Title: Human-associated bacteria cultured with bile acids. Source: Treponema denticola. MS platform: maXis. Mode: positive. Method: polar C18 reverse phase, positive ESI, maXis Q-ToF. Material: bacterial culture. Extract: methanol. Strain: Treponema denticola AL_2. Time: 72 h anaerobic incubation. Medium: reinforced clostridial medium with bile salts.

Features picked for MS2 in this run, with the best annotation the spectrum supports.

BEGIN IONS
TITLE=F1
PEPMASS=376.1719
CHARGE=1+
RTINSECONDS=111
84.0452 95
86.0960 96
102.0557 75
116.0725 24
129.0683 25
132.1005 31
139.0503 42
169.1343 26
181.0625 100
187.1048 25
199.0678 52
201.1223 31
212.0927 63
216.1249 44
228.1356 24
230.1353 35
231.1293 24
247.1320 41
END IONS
Ion C15H26N3O8+, likely [M+H]+ of C15H25N3O8; structure open.
Peak formulas, by exact mass: m/z 247.1320 C13H17N3O2+•; m/z 216.1249 C13H16N2O+•; m/z 201.1223 C9H17N2O3+; m/z 181.0625 C11H7N3+•; m/z 139.0503 C6H7N2O2+; m/z 102.0557 C4H8NO2+; m/z 86.0960 C5H12N+; m/z 84.0452 C4H6NO+

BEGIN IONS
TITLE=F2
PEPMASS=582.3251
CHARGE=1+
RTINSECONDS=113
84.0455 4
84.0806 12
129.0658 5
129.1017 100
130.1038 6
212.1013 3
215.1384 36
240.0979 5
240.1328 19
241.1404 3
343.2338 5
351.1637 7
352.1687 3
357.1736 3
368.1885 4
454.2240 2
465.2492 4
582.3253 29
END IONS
Ion C26H44N7O8+, likely [M+H]+ of C26H43N7O8; structure open. Class: Polypeptides.
Peak formulas, by exact mass: m/z 582.3253 C26H44N7O8+ precursor; m/z 368.1885 C11H26N7O7+; m/z 343.2338 C16H31N4O4+; m/z 240.1328 C9H16N6O2+•; m/z 215.1384 C10H19N2O3+; m/z 129.1017 C6H13N2O+; m/z 129.0658 C5H9N2O2+; m/z 84.0806 C5H10N+

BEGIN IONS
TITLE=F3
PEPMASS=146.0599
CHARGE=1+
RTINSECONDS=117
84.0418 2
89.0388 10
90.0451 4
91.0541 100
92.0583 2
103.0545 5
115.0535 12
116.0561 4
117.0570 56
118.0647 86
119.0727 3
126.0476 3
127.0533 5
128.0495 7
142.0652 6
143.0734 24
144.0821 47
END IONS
The ion is C9H8NO+. May be an in-source fragment.
Peak formulas, by exact mass: m/z 128.0495 C9H6N+; m/z 118.0647 C8H8N+; m/z 117.0570 C8H7N+•; m/z 103.0545 C8H7+; m/z 91.0541 C7H7+; m/z 89.0388 C7H5+

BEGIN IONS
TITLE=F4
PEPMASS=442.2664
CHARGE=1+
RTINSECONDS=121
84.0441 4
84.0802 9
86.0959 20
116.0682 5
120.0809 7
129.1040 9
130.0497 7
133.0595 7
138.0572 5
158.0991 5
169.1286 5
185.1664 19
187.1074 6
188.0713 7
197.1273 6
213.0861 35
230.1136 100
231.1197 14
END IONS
Ion C20H36N5O6+, likely [M+H]+ of C20H35N5O6; structure open.
Chance of each structure for C20H35N5O6 [M+H]+: 0.09 CC(C)CC(N)C(=O)NC(C(=O)N1CCCC1C(=O)NC(CC(N)=O)C(=O)O)C(C)C (in silico); 0.06 CCC(C)C(N)C(=O)NC(C(=O)N1CCCC1C(=O)NC(CC(N)=O)C(=O)O)C(C)C (in silico); 0.85 other
Peak formulas, by exact mass: m/z 230.1136 C9H16N3O4+; m/z 213.0861 C9H13N2O4+; m/z 197.1273 C10H17N2O2+; m/z 187.1074 C8H15N2O3+; m/z 130.0497 C5H8NO3+; m/z 120.0809 C8H10N+; m/z 86.0959 C5H12N+; m/z 84.0802 C5H10N+; m/z 84.0441 C4H6NO+

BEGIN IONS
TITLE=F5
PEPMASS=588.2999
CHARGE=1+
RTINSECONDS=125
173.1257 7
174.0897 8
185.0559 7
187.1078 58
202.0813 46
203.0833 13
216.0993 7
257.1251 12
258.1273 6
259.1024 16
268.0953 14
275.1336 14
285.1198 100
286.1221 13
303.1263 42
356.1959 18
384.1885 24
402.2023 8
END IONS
Ion C24H42N7O10+, likely [M+H]+ of C24H41N7O10; structure open. Class: Carboxylic acids and derivatives.
Peak formulas, by exact mass: m/z 402.2023 C21H28N3O5+; m/z 275.1336 C10H19N4O5+; m/z 258.1273 C19H16N+; m/z 257.1251 C12H19NO5+•; m/z 216.0993 C9H10N7+; m/z 202.0813 C7H12N3O4+; m/z 187.1078 C8H15N2O3+
